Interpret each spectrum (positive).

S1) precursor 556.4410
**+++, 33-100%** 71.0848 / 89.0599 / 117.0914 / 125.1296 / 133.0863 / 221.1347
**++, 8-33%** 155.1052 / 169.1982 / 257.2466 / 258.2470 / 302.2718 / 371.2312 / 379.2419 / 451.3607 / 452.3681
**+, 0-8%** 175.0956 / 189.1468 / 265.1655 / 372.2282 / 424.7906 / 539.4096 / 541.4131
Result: Ion C28H62NO9+, likely [M+NH4]+ of C28H58O9; structure open. Class: Organooxygen compounds. Estimated probability 0.94. Retention time: 115 s.
Structure candidates for C28H58O9 [M+NH4]+, most likely first: 0.50 Octaethylene glycol monododecyl ether, CCCCCCCCCCCCOCCOCCOCCOCCOCCOCCOCCOCCO; 0.07 CCCCCCCOCCOCCOCCOCCOCCOCCOCCOCCOCCCCC; 0.04 CCCCCCOCCOCCOCCOCCOCCOCCOCCOCCOCCCCCC; 0.39 something else
Assigned peaks: 451.3607 C24H51O7+; 265.1655 C12H25O6+; 257.2466 C16H33O2+; 175.0956 C8H15O4+; 133.0863 C6H13O3+; 117.0914 C6H13O2+; 89.0599 C4H9O2+; 71.0848 C5H11+

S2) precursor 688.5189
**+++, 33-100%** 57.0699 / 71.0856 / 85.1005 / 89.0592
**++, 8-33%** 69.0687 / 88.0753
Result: The ion is C34H74NO12+. Class: Organooxygen compounds. Estimated probability 0.99. Retention time: 113 s.
Assigned peaks: 89.0592 C4H9O2+; 85.1005 C6H13+; 71.0856 C5H11+; 57.0699 C4H9+

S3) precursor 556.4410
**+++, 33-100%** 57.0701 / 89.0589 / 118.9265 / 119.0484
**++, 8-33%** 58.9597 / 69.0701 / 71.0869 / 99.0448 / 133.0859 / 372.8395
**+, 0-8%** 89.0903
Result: Ion C28H62NO9+, likely [M+NH4]+ of C28H58O9; structure open. Class: Organooxygen compounds. Estimated probability 0.92. Retention time: 148 s.
Structure candidates for C28H58O9 [M+NH4]+, most likely first: 0.49 Octaethylene glycol monododecyl ether, CCCCCCCCCCCCOCCOCCOCCOCCOCCOCCOCCOCCO; 0.08 CCCCCCCCOCCOCCOCCOCCOCCOCCOCCOCCOCCCC; 0.07 CCCCCCOCCOCCOCCOCCOCCOCCOCCOCCOCCCCCC; 0.36 something else
Assigned peaks: 133.0859 C6H13O3+; 119.0484 C8H7O+; 99.0448 C5H7O2+; 89.0589 C4H9O2+; 69.0701 C5H9+; 57.0701 C4H9+

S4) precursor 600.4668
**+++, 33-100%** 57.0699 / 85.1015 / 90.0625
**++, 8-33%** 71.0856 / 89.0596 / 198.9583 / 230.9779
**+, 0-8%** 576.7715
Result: Polidocanol, CCCCCCCCCCCCOCCOCCOCCOCCOCCOCCOCCOCCOCCO or a close isomer (C30H62O10, [M+NH4]+). Class: Organooxygen compounds. Estimated probability 0.92. Retention time: 115 s.
Structure candidates for C30H62O10 [M+NH4]+, most likely first: 0.27 Polidocanol, CCCCCCCCCCCCOCCOCCOCCOCCOCCOCCOCCOCCOCCO; 0.11 CCCCCCCCCCOCCOCCOCCOCCOCCOCCOCCOCCOCCOCC; 0.06 CCCCCCOCCOCCOCCOCCOCCOCCOCCOCCOCCOCCCCCC; 0.06 CCCCCCCCOCCOCCOCCOCCOCCOCCOCCOCCOCCOCCCC; 0.50 something else
Assigned peaks: 89.0596 C4H9O2+; 85.1015 C6H13+; 71.0856 C5H11+; 57.0699 C4H9+

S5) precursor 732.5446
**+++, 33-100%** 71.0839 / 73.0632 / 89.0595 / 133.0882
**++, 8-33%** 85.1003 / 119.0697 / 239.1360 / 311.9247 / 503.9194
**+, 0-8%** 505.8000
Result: The ion is C36H78NO13+. Class: Organooxygen compounds. Estimated probability 0.99. Retention time: 119 s.
Assigned peaks: 119.0697 C5H11O3+; 89.0595 C4H9O2+; 85.1003 C6H13+

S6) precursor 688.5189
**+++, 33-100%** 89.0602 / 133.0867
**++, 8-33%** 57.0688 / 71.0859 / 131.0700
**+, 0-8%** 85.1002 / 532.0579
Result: Ion C34H74NO12+, likely [M+NH4]+ of C34H70O12; structure open. Class: Organooxygen compounds. Estimated probability 0.94. Retention time: 132 s.
Structure candidates for C34H70O12 [M+NH4]+, most likely first: 0.30 CCCCCCCCCCCCOCCOCCOCCOCCOCCOCCOCCOCCOCCOCCOCCO; 0.70 something else
Assigned peaks: 133.0867 C6H13O3+; 131.0700 C6H11O3+; 89.0602 C4H9O2+; 85.1002 C6H13+; 71.0859 C5H11+

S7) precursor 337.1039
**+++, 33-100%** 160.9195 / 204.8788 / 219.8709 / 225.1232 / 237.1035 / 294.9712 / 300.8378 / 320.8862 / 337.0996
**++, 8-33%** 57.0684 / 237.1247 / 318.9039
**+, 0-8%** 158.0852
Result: No confident match or formula. Retention time: 151 s.

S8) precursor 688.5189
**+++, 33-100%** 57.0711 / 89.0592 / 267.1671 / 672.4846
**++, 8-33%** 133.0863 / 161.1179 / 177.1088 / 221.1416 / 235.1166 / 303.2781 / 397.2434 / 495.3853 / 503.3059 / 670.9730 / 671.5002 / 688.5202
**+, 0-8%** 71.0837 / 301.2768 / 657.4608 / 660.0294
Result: The ion is C34H74NO12+. Class: Organooxygen compounds. Estimated probability 1.00. Retention time: 120 s.
Assigned peaks: 688.5202 C34H74NO12+ (precursor); 503.3059 C22H47O12+; 235.1166 C10H19O6+; 221.1416 C13H19NO2+•; 161.1179 C8H17O3+; 133.0863 C6H13O3+; 89.0592 C4H9O2+

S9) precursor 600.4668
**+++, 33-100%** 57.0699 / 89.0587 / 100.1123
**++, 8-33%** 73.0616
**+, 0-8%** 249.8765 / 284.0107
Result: The ion is C30H66NO10+. Class: Organooxygen compounds. Estimated probability 0.98. Retention time: 141 s.
Assigned peaks: 89.0587 C4H9O2+; 57.0699 C4H9+

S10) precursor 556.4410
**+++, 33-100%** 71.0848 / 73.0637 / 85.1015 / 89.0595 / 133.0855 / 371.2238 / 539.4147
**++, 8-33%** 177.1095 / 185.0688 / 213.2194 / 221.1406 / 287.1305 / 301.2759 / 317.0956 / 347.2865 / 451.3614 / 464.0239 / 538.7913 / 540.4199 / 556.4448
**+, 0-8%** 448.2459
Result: The ion is C28H62NO9+. Class: Organooxygen compounds. Estimated probability 1.00. Retention time: 156 s.
Assigned peaks: 556.4448 C28H62NO9+ (precursor); 539.4147 C28H59O9+; 451.3614 C24H51O7+; 301.2759 C21H35N+•; 185.0688 C8H11NO4+•; 133.0855 C6H13O3+; 89.0595 C4H9O2+; 85.1015 C6H13+; 71.0848 C5H11+

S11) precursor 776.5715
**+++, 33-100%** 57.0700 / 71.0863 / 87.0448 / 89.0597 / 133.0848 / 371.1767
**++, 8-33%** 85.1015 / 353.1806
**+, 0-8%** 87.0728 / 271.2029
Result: The ion is C38H82NO14+. Class: Organooxygen compounds. Estimated probability 0.93. Retention time: 126 s.
Assigned peaks: 353.1806 C15H29O9+; 89.0597 C4H9O2+; 87.0448 C4H7O2+; 85.1015 C6H13+; 71.0863 C5H11+; 57.0700 C4H9+

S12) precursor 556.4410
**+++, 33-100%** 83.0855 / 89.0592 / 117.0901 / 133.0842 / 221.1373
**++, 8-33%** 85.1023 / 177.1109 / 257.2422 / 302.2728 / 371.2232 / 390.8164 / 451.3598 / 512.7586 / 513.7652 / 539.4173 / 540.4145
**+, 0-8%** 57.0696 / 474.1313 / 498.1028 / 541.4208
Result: Ion C28H62NO9+, likely [M+NH4]+ of C28H58O9; structure open. Class: Organooxygen compounds. Estimated probability 1.00. Retention time: 174 s.
Structure candidates for C28H58O9 [M+NH4]+, most likely first: 0.45 Octaethylene glycol monododecyl ether, CCCCCCCCCCCCOCCOCCOCCOCCOCCOCCOCCOCCO; 0.04 CCCCCCOCCOCCOCCOCCOCCOCCOCCOCCOCCCCCC; 0.51 something else
Assigned peaks: 539.4173 C28H59O9+; 221.1373 C10H21O5+; 117.0901 C6H13O2+; 89.0592 C4H9O2+; 83.0855 C6H11+; 57.0696 C4H9+

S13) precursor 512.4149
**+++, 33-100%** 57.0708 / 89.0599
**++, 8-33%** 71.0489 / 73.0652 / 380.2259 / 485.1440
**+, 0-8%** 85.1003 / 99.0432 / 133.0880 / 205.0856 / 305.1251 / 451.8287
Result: Ion C26H58NO8+, likely [M+NH4]+ of C26H54O8; structure open. Class: Organooxygen compounds. Estimated probability 0.91. Retention time: 109 s.
Structure candidates for C26H54O8 [M+NH4]+, most likely first: 0.53 Dodecylheptaglycol, CCCCCCCCCCCCOCCOCCOCCOCCOCCOCCOCCO; 0.47 something else
Assigned peaks: 99.0432 C5H7O2+; 89.0599 C4H9O2+; 85.1003 C6H13+; 73.0652 C4H9O+; 71.0489 C4H7O+

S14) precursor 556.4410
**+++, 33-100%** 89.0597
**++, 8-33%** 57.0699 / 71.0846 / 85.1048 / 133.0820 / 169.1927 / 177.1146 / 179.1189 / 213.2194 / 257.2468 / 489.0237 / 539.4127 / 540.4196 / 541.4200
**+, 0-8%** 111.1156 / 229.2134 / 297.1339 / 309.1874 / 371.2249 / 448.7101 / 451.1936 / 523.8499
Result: The ion is C28H62NO9+. Class: Organooxygen compounds. Estimated probability 1.00. Retention time: 124 s.
Assigned peaks: 539.4127 C28H59O9+; 257.2468 C16H33O2+; 177.1146 C11H15NO+•; 89.0597 C4H9O2+; 71.0846 C5H11+; 57.0699 C4H9+

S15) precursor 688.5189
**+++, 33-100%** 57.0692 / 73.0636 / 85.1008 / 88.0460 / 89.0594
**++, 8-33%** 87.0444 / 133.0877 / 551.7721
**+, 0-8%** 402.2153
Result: The ion is C34H74NO12+. Class: Organooxygen compounds. Estimated probability 0.99. Retention time: 142 s.
Assigned peaks: 89.0594 C4H9O2+; 87.0444 C4H7O2+; 85.1008 C6H13+; 57.0692 C4H9+

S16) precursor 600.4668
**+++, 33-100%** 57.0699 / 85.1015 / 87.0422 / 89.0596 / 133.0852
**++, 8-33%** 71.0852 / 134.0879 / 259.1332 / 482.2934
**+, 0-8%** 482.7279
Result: Polidocanol, CCCCCCCCCCCCOCCOCCOCCOCCOCCOCCOCCOCCOCCO or a close isomer (C30H62O10, [M+NH4]+). Class: Organooxygen compounds. Estimated probability 0.91. Retention time: 161 s.
Structure candidates for C30H62O10 [M+NH4]+, most likely first: 0.91 Polidocanol, CCCCCCCCCCCCOCCOCCOCCOCCOCCOCCOCCOCCOCCO; 0.09 something else
Assigned peaks: 259.1332 C16H19O3+; 133.0852 C6H13O3+; 89.0596 C4H9O2+; 85.1015 C6H13+; 71.0852 C5H11+; 57.0699 C4H9+

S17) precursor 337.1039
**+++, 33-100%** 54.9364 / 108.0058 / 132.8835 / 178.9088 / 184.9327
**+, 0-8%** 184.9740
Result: Unknown. Retention time: 170 s.

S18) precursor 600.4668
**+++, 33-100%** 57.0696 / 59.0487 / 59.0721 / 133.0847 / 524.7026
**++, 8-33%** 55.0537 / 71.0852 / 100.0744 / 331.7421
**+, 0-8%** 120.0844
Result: The ion is C30H66NO10+. Class: Organooxygen compounds. Estimated probability 0.93. Retention time: 116 s.
Assigned peaks: 71.0852 C5H11+; 59.0487 C3H7O+; 57.0696 C4H9+; 55.0537 C4H7+

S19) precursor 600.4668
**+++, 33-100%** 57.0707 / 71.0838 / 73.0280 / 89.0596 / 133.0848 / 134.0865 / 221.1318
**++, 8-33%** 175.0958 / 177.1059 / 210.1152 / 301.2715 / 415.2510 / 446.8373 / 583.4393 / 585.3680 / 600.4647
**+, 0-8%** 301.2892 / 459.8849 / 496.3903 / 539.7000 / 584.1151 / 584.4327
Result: Polidocanol, CCCCCCCCCCCCOCCOCCOCCOCCOCCOCCOCCOCCOCCO or a close isomer (C30H62O10, [M+NH4]+). Class: Organooxygen compounds. Estimated probability 1.00. Retention time: 153 s.
Structure candidates for C30H62O10 [M+NH4]+, most likely first: 0.44 Polidocanol, CCCCCCCCCCCCOCCOCCOCCOCCOCCOCCOCCOCCOCCO; 0.07 CCCCCCCCOCCOCCOCCOCCOCCOCCOCCOCCOCCOCCCC; 0.49 something else
Assigned peaks: 600.4647 C30H66NO10+ (precursor); 583.4393 C30H63O10+; 301.2892 C22H37+; 221.1318 C17H17+; 175.0958 C8H15O4+; 89.0596 C4H9O2+; 73.0280 C3H5O2+; 57.0707 C4H9+

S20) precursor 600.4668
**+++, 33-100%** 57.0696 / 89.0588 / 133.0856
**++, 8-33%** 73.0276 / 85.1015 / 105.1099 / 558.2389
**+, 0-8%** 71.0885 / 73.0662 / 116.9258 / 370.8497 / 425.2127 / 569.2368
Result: [M+NH4]+ of C30H62O10. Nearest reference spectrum Polidocanol, CCCCCCCCCCCCOCCOCCOCCOCCOCCOCCOCCOCCOCCO; the fit is partial, so an isomer is as likely. Branching and double-bond position are not determined by this spectrum. Class: Organic oxygen compounds / Organooxygen compounds. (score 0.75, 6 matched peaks). Retention time: 116 s.
Assigned peaks: 133.0856 C6H13O3+; 89.0588 C4H9O2+; 85.1015 C6H13+; 57.0696 C4H9+

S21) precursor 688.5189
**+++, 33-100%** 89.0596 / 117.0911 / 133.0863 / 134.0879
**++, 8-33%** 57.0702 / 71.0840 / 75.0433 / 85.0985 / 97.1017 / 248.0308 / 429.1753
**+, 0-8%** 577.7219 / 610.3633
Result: Ion C34H74NO12+, likely [M+NH4]+ of C34H70O12; structure open. Class: Organooxygen compounds. Estimated probability 0.96. Retention time: 122 s.
Structure candidates for C34H70O12 [M+NH4]+, most likely first: 0.46 CCCCCCCCCCCCOCCOCCOCCOCCOCCOCCOCCOCCOCCOCCOCCO; 0.11 CCCCCCOCCOCCOCCOCCOCCOCCOCCOCCOCCOCCOCCOCCCCCC; 0.05 CCCCCCCCOCCOCCOCCOCCOCCOCCOCCOCCOCCOCCOCCOCCCC; 0.05 CCCCCCCOCCOCCOCCOCCOCCOCCOCCOCCOCCOCCOCCOCCCCC; 0.33 something else
Assigned peaks: 133.0863 C6H13O3+; 117.0911 C6H13O2+; 97.1017 C7H13+; 89.0596 C4H9O2+; 75.0433 C3H7O2+; 57.0702 C4H9+

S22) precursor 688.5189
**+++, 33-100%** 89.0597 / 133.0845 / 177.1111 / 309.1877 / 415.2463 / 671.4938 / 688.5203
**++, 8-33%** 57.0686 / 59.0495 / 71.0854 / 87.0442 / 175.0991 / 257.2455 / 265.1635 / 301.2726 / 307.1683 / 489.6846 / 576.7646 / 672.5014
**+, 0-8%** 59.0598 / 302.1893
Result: Ion C34H74NO12+, likely [M+NH4]+ of C34H70O12; structure open. Class: Organooxygen compounds. Estimated probability 1.00. Retention time: 122 s.
Structure candidates for C34H70O12 [M+NH4]+, most likely first: 0.46 CCCCCCCCCCCCOCCOCCOCCOCCOCCOCCOCCOCCOCCOCCOCCO; 0.15 CCCCCCCOCCOCCOCCOCCOCCOCCOCCOCCOCCOCCOCCOCCCCC; 0.06 CCCCCCCCCOCCOCCOCCOCCOCCOCCOCCOCCOCCOCCOCCOCCC; 0.05 CCCCCCOCCOCCOCCOCCOCCOCCOCCOCCOCCOCCOCCOCCCCCC; 0.28 something else
Assigned peaks: 688.5203 C34H74NO12+ (precursor); 671.4938 C34H71O12+; 307.1683 C21H23O2+; 302.1893 C22H24N+; 301.2726 C18H37O3+; 265.1635 C12H25O6+; 177.1111 C8H17O4+; 175.0991 C11H13NO+•; 89.0597 C4H9O2+; 87.0442 C4H7O2+; 71.0854 C5H11+; 59.0495 C3H7O+

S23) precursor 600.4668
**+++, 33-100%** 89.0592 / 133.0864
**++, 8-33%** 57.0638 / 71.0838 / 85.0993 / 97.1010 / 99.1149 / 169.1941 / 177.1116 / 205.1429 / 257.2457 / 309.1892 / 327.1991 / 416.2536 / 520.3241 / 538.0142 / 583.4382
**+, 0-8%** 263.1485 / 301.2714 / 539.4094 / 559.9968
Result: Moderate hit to Polidocanol, CCCCCCCCCCCCOCCOCCOCCOCCOCCOCCOCCOCCOCCO; C30H62O10 as [M+NH4]+. The formula is firmer than the structure. Chain, branch and double-bond positions are not determined. Compound class: Organooxygen compounds. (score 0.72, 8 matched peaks). Retention time: 114 s.
Assigned peaks: 583.4382 C30H63O10+; 177.1116 C8H17O4+; 133.0864 C6H13O3+; 89.0592 C4H9O2+

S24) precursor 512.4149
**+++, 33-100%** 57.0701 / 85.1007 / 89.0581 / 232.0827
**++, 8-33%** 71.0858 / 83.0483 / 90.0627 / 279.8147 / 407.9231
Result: Ion C26H58NO8+, likely [M+NH4]+ of C26H54O8; structure open. Class: Organooxygen compounds. Estimated probability 0.91. Retention time: 173 s.
Structure candidates for C26H54O8 [M+NH4]+, most likely first: 0.53 Dodecylheptaglycol, CCCCCCCCCCCCOCCOCCOCCOCCOCCOCCOCCO; 0.47 something else
Assigned peaks: 85.1007 C6H13+; 83.0483 C5H7O+; 71.0858 C5H11+; 57.0701 C4H9+

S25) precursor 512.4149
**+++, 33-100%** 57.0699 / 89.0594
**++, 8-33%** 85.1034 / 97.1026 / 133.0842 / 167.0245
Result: Ion C26H58NO8+, likely [M+NH4]+ of C26H54O8; structure open. Class: Organooxygen compounds. Estimated probability 0.93. Retention time: 176 s.
Structure candidates for C26H54O8 [M+NH4]+, most likely first: 0.53 Dodecylheptaglycol, CCCCCCCCCCCCOCCOCCOCCOCCOCCOCCOCCO; 0.47 something else
Assigned peaks: 89.0594 C4H9O2+; 57.0699 C4H9+

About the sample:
Instrument: 6545 Q-TOF LC/MS
Sample: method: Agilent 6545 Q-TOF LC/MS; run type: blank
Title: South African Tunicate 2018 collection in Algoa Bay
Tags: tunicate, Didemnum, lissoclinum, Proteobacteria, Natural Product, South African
